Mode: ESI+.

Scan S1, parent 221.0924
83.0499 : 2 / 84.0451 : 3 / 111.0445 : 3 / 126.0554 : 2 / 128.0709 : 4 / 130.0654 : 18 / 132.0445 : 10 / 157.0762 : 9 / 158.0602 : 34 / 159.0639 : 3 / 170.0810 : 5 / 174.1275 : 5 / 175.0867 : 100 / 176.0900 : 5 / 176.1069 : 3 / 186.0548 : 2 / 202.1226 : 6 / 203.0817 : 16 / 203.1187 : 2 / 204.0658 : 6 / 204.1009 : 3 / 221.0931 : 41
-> Ion formula C11H13N2O3+; adduct and structure open. tR 2.5 min.
Assigned peaks: m/z 128.0709 C6H10NO2+ (C5H3NO lost); m/z 130.0654 C9H8N+ (C2H5NO3 lost); m/z 132.0445 C8H6NO+ (C3H7NO2 lost); m/z 157.0762 C10H9N2+ (CH2O2 + H2O lost); m/z 158.0602 C10H8NO+ (CH5NO2 lost); m/z 175.0867 C10H11N2O+ (CH2O2 lost); m/z 203.0817 C11H11N2O2+ (H2O lost); m/z 204.0658 C11H10NO3+ (NH3 lost); m/z 221.0931 precursor

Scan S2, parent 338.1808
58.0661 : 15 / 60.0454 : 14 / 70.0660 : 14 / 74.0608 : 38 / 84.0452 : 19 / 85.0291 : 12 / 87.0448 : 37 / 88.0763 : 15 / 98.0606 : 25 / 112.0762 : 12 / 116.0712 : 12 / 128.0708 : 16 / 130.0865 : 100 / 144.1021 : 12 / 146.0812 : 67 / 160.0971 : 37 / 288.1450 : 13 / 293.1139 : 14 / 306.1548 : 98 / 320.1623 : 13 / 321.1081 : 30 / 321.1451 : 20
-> Likely formula C14H27NO8 ([M+H]+, ion C14H28NO8+). tR 2.4 min.
Assigned peaks: m/z 58.0661 C3H8N+; m/z 60.0454 C2H6NO+; m/z 70.0660 C4H8N+; m/z 74.0608 C3H8NO+; m/z 84.0452 C4H6NO+; m/z 85.0291 C4H5O2+; m/z 87.0448 C4H7O2+; m/z 88.0763 C4H10NO+; m/z 98.0606 C5H8NO+; m/z 112.0762 C6H10NO+; m/z 116.0712 C5H10NO2+; m/z 128.0708 C6H10NO2+; m/z 130.0865 C6H12NO2+; m/z 144.1021 C7H14NO2+; m/z 146.0812 C6H12NO3+; m/z 160.0971 C7H14NO3+; m/z 288.1450 C13H22NO6+ (CH6O2 lost); m/z 306.1548 C13H24NO7+ (CH4O lost)

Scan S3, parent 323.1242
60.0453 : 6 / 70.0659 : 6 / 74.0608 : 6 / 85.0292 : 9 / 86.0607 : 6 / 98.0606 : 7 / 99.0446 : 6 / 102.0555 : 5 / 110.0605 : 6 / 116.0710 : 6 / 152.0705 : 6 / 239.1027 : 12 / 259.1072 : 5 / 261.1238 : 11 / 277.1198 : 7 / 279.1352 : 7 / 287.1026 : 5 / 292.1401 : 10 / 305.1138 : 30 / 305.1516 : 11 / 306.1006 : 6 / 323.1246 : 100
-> Ion formula C15H19N2O6+; adduct and structure open. tR 2.4 min.
Assigned peaks: m/z 60.0453 C2H6NO+; m/z 70.0659 C4H8N+; m/z 74.0608 C3H8NO+; m/z 85.0292 C4H5O2+; m/z 86.0607 C4H8NO+; m/z 98.0606 C5H8NO+; m/z 99.0446 C5H7O2+; m/z 102.0555 C4H8NO2+; m/z 110.0605 C6H8NO+; m/z 116.0710 C5H10NO2+; m/z 152.0705 C8H10NO2+; m/z 239.1027 C11H15N2O4+ (C4H4O2 lost); m/z 261.1238 C14H17N2O3+ (CH2O3 lost); m/z 277.1198 C14H17N2O4+ (CH2O2 lost); m/z 279.1352 C14H19N2O4+ (CO2 lost); m/z 287.1026 C15H15N2O4+ (2 H2O lost); m/z 305.1138 C15H17N2O5+ (H2O lost); m/z 323.1246 precursor

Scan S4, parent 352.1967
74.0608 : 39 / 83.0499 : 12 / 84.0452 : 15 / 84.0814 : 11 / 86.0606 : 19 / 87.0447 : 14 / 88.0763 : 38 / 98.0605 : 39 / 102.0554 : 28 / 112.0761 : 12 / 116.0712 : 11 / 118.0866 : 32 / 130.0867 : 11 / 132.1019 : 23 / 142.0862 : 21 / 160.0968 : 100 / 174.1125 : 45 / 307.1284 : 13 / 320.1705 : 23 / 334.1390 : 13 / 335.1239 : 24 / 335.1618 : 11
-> Likely formula C15H29NO8 ([M+H]+, ion C15H30NO8+). tR 2.5 min.
Assigned peaks: m/z 74.0608 C3H8NO+; m/z 83.0499 C5H7O+; m/z 84.0452 C4H6NO+; m/z 84.0814 C5H10N+; m/z 86.0606 C4H8NO+; m/z 87.0447 C4H7O2+; m/z 88.0763 C4H10NO+; m/z 98.0605 C5H8NO+; m/z 102.0554 C4H8NO2+; m/z 112.0761 C6H10NO+; m/z 116.0712 C5H10NO2+; m/z 118.0866 C5H12NO2+; m/z 130.0867 C6H12NO2+; m/z 132.1019 C6H14NO2+; m/z 142.0862 C7H12NO2+; m/z 160.0968 C7H14NO3+; m/z 174.1125 C8H16NO3+; m/z 320.1705 C14H26NO7+ (CH4O lost)

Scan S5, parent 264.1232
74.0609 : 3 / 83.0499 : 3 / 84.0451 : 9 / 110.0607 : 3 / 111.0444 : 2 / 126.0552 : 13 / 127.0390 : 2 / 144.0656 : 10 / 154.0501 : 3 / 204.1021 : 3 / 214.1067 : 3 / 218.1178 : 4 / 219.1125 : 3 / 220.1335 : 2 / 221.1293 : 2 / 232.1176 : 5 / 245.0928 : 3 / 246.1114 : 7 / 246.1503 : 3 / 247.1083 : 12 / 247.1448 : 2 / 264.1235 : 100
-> Ion formula C14H18NO4+; adduct and structure open. tR 2.4 min.
Assigned peaks: m/z 74.0609 C3H8NO+; m/z 83.0499 C5H7O+; m/z 84.0451 C4H6NO+; m/z 110.0607 C6H8NO+; m/z 111.0444 C6H7O2+; m/z 126.0552 C6H8NO2+; m/z 127.0390 C6H7O3+; m/z 144.0656 C6H10NO3+; m/z 154.0501 C7H8NO3+; m/z 204.1021 C12H14NO2+ (C2H4O2 lost); m/z 218.1178 C13H16NO2+ (CH2O2 lost); m/z 220.1335 C13H18NO2+ (CO2 lost); m/z 264.1235 precursor

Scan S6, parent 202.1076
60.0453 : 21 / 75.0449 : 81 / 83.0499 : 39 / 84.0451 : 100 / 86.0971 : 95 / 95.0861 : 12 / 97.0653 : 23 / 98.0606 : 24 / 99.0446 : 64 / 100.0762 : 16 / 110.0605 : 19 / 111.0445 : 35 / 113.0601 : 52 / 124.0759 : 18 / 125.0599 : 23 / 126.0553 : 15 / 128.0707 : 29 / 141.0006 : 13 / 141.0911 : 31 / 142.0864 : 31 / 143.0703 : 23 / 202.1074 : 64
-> Ion formula C9H16NO4+; adduct and structure open. tR 2.4 min.
Assigned peaks: m/z 60.0453 C2H6NO+; m/z 75.0449 C3H7O2+; m/z 83.0499 C5H7O+; m/z 84.0451 C4H6NO+; m/z 86.0971 C5H12N+; m/z 95.0861 C7H11+; m/z 97.0653 C6H9O+; m/z 98.0606 C5H8NO+; m/z 99.0446 C5H7O2+; m/z 100.0762 C5H10NO+; m/z 110.0605 C6H8NO+ (C3H8O3 lost); m/z 111.0445 C6H7O2+ (C3H9NO2 lost); m/z 113.0601 C6H9O2+ (C3H7NO2 lost); m/z 124.0759 C7H10NO+ (C2H6O3 lost); m/z 125.0599 C7H9O2+ (C2H7NO2 lost); m/z 126.0553 C6H8NO2+ (C3H8O2 lost); m/z 128.0707 C6H10NO2+ (C3H6O2 lost); m/z 141.0911 C8H13O2+ (CH3NO2 lost); m/z 142.0864 C7H12NO2+ (C2H4O2 lost); m/z 143.0703 C7H11O3+ (C2H5NO lost); m/z 202.1074 precursor

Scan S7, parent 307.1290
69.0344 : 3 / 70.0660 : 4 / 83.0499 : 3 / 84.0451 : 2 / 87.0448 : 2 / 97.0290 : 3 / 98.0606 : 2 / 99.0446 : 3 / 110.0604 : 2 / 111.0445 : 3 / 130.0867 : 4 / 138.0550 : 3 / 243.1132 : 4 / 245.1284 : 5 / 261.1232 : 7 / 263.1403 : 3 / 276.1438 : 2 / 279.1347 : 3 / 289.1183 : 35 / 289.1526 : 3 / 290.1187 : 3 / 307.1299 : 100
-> Ion formula C15H19N2O5+; adduct and structure open. tR 2.5 min.
Assigned peaks: m/z 69.0344 C4H5O+; m/z 70.0660 C4H8N+; m/z 83.0499 C5H7O+; m/z 84.0451 C4H6NO+; m/z 87.0448 C4H7O2+; m/z 97.0290 C5H5O2+; m/z 98.0606 C5H8NO+; m/z 99.0446 C5H7O2+; m/z 110.0604 C6H8NO+; m/z 111.0445 C6H7O2+; m/z 130.0867 C6H12NO2+; m/z 138.0550 C7H8NO2+; m/z 243.1132 C14H15N2O2+ (CH2O2 + H2O lost); m/z 245.1284 C14H17N2O2+ (CH2O3 lost); m/z 261.1232 C14H17N2O3+ (CH2O2 lost); m/z 263.1403 C14H19N2O3+ (CO2 lost); m/z 279.1347 C14H19N2O4+ (CO lost); m/z 289.1183 C15H17N2O4+ (H2O lost); m/z 307.1299 precursor

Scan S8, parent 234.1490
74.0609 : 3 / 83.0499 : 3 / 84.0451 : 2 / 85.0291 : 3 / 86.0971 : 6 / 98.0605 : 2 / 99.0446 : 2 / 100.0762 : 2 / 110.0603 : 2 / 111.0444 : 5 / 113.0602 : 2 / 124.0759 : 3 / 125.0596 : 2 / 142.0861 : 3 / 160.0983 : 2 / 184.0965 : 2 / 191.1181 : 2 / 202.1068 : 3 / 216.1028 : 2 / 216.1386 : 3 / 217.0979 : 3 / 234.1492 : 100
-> Ion formula C14H20NO2+; adduct and structure open. tR 2.5 min.
Assigned peaks: m/z 74.0609 C3H8NO+; m/z 83.0499 C5H7O+; m/z 84.0451 C4H6NO+; m/z 85.0291 C4H5O2+; m/z 86.0971 C5H12N+; m/z 98.0605 C5H8NO+; m/z 99.0446 C5H7O2+; m/z 100.0762 C5H10NO+; m/z 110.0603 C6H8NO+; m/z 111.0444 C6H7O2+; m/z 113.0602 C6H9O2+; m/z 124.0759 C7H10NO+; m/z 125.0596 C7H9O2+; m/z 142.0861 C7H12NO2+ (C7H8 lost); m/z 216.1386 C14H18NO+ (H2O lost); m/z 234.1492 precursor

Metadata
Listed for the study as a whole: Synechococcus, environmental samples
Instrument: Q Exactive
Material: marine DOM
Method: Neg mode, MS1
Project: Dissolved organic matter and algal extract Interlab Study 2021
Tags: Marine water, Phytoplankton
